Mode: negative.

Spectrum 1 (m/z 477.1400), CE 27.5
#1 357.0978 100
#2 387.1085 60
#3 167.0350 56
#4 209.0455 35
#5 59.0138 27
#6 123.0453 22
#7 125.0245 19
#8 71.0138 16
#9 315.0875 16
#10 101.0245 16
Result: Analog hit: Nothofagin | O=C(CCc1ccc(O)cc1)c1c(O)cc(O)c(C2OC(CO)C(O)C(O)C2O)c1O | [M-H]- | delta +42.0106 | +C2H2O. Formula C23H26O11, [M-H]-. The link is tentative.
Fragment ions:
m/z 387.1085 C20H19O8- (loss of C3H6O3)
m/z 357.0978 C19H17O7-
m/z 315.0875 C17H15O6-
m/z 209.0455 C10H9O5-
m/z 167.0350 C8H7O4-
m/z 125.0245 C6H5O3-
m/z 123.0453 C7H7O2-

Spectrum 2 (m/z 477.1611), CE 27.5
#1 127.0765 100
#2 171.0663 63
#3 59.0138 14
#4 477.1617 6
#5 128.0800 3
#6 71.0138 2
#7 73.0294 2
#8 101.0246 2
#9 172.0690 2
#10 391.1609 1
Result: Tentative composition C20H29O13-.
Fragment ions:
m/z 477.1617 C20H29O13- (precursor)
m/z 171.0663 C8H11O4-
m/z 127.0765 C7H11O2-
m/z 59.0138 C2H3O2-

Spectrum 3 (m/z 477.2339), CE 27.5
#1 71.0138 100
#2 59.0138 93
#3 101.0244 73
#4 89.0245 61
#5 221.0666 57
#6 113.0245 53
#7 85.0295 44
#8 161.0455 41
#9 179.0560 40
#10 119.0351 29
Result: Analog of Geranyl 6-O-alpha-L-arabinofuranosyl-beta-D-glucopyranoside (CC(C)=CCCC(C)=CCOC1OC(COC2OC(CO)C(O)C2O)C(O)C(O)C1O); mass difference +30.0106, +CH2O. Ion C22H37O11-, neutral C22H38O11. The link is tentative.
Fragment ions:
m/z 221.0666 C8H13O7-
m/z 179.0560 C6H11O6-
m/z 161.0455 C6H9O5-
m/z 119.0351 C4H7O4-
m/z 113.0245 C5H5O3-
m/z 101.0244 C4H5O3-
m/z 89.0245 C3H5O3-
m/z 85.0295 C4H5O2-
m/z 71.0138 C3H3O2-
m/z 59.0138 C2H3O2-

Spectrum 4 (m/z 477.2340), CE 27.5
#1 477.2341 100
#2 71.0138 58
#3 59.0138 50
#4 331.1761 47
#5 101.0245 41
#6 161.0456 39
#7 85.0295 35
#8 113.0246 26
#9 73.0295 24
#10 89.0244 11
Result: The ion is C22H37O11-.
Fragment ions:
m/z 477.2341 C22H37O11- (precursor)
m/z 331.1761 C16H27O7-
m/z 161.0456 C6H9O5-
m/z 113.0246 C5H5O3-
m/z 101.0245 C4H5O3-
m/z 89.0244 C3H5O3-
m/z 85.0295 C4H5O2-
m/z 73.0295 C3H5O2-
m/z 71.0138 C3H3O2-
m/z 59.0138 C2H3O2-

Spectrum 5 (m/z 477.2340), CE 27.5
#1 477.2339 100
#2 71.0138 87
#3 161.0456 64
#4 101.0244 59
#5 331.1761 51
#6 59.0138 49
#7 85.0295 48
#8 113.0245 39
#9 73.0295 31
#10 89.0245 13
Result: The ion is C22H37O11-.
Fragment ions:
m/z 477.2339 C22H37O11- (precursor)
m/z 331.1761 C16H27O7-
m/z 161.0456 C6H9O5-
m/z 113.0245 C5H5O3-
m/z 101.0244 C4H5O3-
m/z 89.0245 C3H5O3-
m/z 85.0295 C4H5O2-
m/z 73.0295 C3H5O2-
m/z 71.0138 C3H3O2-
m/z 59.0138 C2H3O2-

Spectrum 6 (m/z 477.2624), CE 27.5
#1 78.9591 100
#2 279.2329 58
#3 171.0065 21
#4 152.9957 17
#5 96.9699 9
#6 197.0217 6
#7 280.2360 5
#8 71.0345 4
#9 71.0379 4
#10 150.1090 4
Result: Ion C23H42O8P-, likely [M-H]- of C23H43O8P; structure open.
Fragment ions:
m/z 279.2329 C18H31O2-
m/z 197.0217 C5H10O6P-
m/z 171.0065 C3H8O6P-
m/z 152.9957 C3H6O5P-
m/z 96.9699 H2O4P-
m/z 78.9591 O3P-

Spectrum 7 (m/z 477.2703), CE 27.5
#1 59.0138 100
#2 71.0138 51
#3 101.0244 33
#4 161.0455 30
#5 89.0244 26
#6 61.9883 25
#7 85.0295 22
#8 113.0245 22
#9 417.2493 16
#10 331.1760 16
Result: The ion is C23H41O10-. Class: Prenol lipids.
Fragment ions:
m/z 417.2493 C21H37O8- (loss of C2H4O2)
m/z 161.0455 C6H9O5-
m/z 113.0245 C5H5O3-
m/z 101.0244 C4H5O3-
m/z 89.0244 C3H5O3-
m/z 85.0295 C4H5O2-
m/z 71.0138 C3H3O2-
m/z 59.0138 C2H3O2-

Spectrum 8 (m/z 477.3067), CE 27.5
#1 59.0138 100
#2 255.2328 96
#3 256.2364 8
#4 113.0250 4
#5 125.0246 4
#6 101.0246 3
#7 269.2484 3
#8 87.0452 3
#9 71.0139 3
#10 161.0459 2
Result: Precursor ion composition C24H45O9-; no structure assigned.
Fragment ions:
m/z 255.2328 C16H31O2-
m/z 125.0246 C6H5O3-
m/z 113.0250 C5H5O3-
m/z 59.0138 C2H3O2-

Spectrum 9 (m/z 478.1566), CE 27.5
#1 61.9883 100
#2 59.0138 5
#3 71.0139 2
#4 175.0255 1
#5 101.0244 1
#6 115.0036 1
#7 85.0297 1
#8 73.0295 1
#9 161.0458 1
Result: Precursor ion composition C19H28NO13-; no structure assigned.
Fragment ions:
m/z 59.0138 C2H3O2-

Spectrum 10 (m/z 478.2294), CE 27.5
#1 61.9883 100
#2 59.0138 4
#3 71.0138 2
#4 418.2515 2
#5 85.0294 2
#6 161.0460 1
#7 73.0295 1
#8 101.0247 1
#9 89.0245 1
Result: Formula only (level 4): ion C21H36NO11-; adduct uncertain.
Fragment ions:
m/z 59.0138 C2H3O2-

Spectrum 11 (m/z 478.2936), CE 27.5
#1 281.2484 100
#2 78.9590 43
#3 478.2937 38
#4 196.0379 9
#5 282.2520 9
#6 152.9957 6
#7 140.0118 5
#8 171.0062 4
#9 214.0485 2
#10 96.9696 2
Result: Fragments are those of a lysophosphatidylethanolamine. Mass fits LPE 18:1, C23H46NO7P, as [M-H]-.
Fragment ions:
m/z 478.2937 C23H45NO7P- (precursor)
m/z 281.2484 C18H33O2-
m/z 196.0379 C5H11NO5P-
m/z 171.0062 C3H8O6P-
m/z 152.9957 C3H6O5P-
m/z 140.0118 C2H7NO4P-
m/z 78.9590 O3P-

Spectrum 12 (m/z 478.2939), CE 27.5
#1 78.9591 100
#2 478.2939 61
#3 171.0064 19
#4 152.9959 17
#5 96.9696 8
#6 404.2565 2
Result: Ion C23H45NO7P-, likely [M-H]- of C23H46NO7P; structure open. Class: Glycerophospholipids.
Fragment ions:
m/z 478.2939 C23H45NO7P- (precursor)
m/z 171.0064 C3H8O6P-
m/z 152.9959 C3H6O5P-
m/z 96.9696 H2O4P-
m/z 78.9591 O3P-
Structure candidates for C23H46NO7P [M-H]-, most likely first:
GP-NAE 18:1, CCCCCCCCC=CCCCCCCCC(=O)NCCOP(=O)(O)OCC(O)CO (0.49)
CCCCCCCCC=CCCCCCCCC(=O)C(CN)OP(=O)(O)OCC(O)CO (0.08)
something else (0.43)

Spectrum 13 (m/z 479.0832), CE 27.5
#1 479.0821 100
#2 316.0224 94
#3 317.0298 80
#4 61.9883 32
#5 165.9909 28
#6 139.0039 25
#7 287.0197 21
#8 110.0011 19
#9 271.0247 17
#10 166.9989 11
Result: The ion is C21H19O13-. Class: Flavonoids.
Fragment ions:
m/z 479.0821 C21H19O13- (precursor)
m/z 316.0224 C15H8O8-•

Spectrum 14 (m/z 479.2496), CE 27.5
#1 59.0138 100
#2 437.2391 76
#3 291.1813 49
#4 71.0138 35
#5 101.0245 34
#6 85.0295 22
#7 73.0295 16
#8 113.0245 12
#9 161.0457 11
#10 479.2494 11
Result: The ion is C22H39O11-. Class: Fatty Acyls.
Fragment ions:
m/z 479.2494 C22H39O11- (precursor)
m/z 437.2391 C20H37O10- (loss of C2H2O)
m/z 291.1813 C14H27O6-
m/z 161.0457 C6H9O5-
m/z 113.0245 C5H5O3-
m/z 101.0245 C4H5O3-
m/z 85.0295 C4H5O2-
m/z 73.0295 C3H5O2-
m/z 71.0138 C3H3O2-
m/z 59.0138 C2H3O2-

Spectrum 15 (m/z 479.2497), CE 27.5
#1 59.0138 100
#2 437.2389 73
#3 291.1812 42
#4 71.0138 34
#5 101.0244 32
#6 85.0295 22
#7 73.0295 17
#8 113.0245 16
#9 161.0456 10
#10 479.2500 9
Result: Ion C22H39O11-, likely [M-H]- of C22H40O11; structure open.
Fragment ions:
m/z 479.2500 C22H39O11- (precursor)
m/z 291.1812 C14H27O6-
m/z 161.0456 C6H9O5-
m/z 113.0245 C5H5O3-
m/z 101.0244 C4H5O3-
m/z 85.0295 C4H5O2-
m/z 73.0295 C3H5O2-
m/z 71.0138 C3H3O2-
m/z 59.0138 C2H3O2-

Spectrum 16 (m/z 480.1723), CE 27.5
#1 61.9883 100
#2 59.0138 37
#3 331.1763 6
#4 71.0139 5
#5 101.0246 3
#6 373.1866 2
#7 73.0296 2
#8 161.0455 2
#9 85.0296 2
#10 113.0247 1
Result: The ion is best explained as C19H30NO13-.
Fragment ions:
m/z 331.1763 C16H27O7-
m/z 71.0139 C3H3O2-
m/z 59.0138 C2H3O2-

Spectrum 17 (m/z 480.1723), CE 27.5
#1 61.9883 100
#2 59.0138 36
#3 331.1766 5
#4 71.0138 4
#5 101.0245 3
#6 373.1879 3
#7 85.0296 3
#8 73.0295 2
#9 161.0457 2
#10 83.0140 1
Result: Formula only (level 4): ion C19H30NO13-; adduct uncertain.
Fragment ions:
m/z 331.1766 C16H27O7-
m/z 71.0138 C3H3O2-
m/z 59.0138 C2H3O2-

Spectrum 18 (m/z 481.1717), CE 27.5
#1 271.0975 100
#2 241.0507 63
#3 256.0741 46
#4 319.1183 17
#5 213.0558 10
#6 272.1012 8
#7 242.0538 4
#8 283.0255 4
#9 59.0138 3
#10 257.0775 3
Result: Ion C23H29O11-, likely [M-H]- of C23H30O11; structure open.
Fragment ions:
m/z 271.0975 C16H15O4-
m/z 256.0741 C15H12O4-•
m/z 241.0507 C14H9O4-
m/z 213.0558 C13H9O3-
Structure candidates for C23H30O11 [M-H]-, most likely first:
COc1cc(C(CO)C(O)c2ccc(OC3OC(CO)C(O)C(O)C3O)c(OC)c2)ccc1O (0.19)
COc1cc(C(O)C(CO)c2ccc(OC3OC(CO)C(O)C(O)C3O)c(OC)c2)ccc1O (in silico) (0.07)
something else (0.74)

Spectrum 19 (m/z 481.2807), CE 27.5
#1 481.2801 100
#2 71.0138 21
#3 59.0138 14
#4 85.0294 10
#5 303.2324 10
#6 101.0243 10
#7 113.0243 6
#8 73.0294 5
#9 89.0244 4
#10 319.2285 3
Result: The ion is C26H41O8-.
Fragment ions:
m/z 481.2801 C26H41O8- (precursor)
m/z 319.2285 C20H31O3-
m/z 113.0243 C5H5O3-
m/z 101.0243 C4H5O3-
m/z 89.0244 C3H5O3-
m/z 85.0294 C4H5O2-
m/z 73.0294 C3H5O2-
m/z 71.0138 C3H3O2-
m/z 59.0138 C2H3O2-

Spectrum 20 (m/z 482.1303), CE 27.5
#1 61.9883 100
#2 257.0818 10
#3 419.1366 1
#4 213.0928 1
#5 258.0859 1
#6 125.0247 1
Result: The ion is best explained as C21H24NO12-.
Fragment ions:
m/z 257.0818 C15H13O4-

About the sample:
Study organism: Arundina graminifolia
Mass spectrometer: Q Exactive
Data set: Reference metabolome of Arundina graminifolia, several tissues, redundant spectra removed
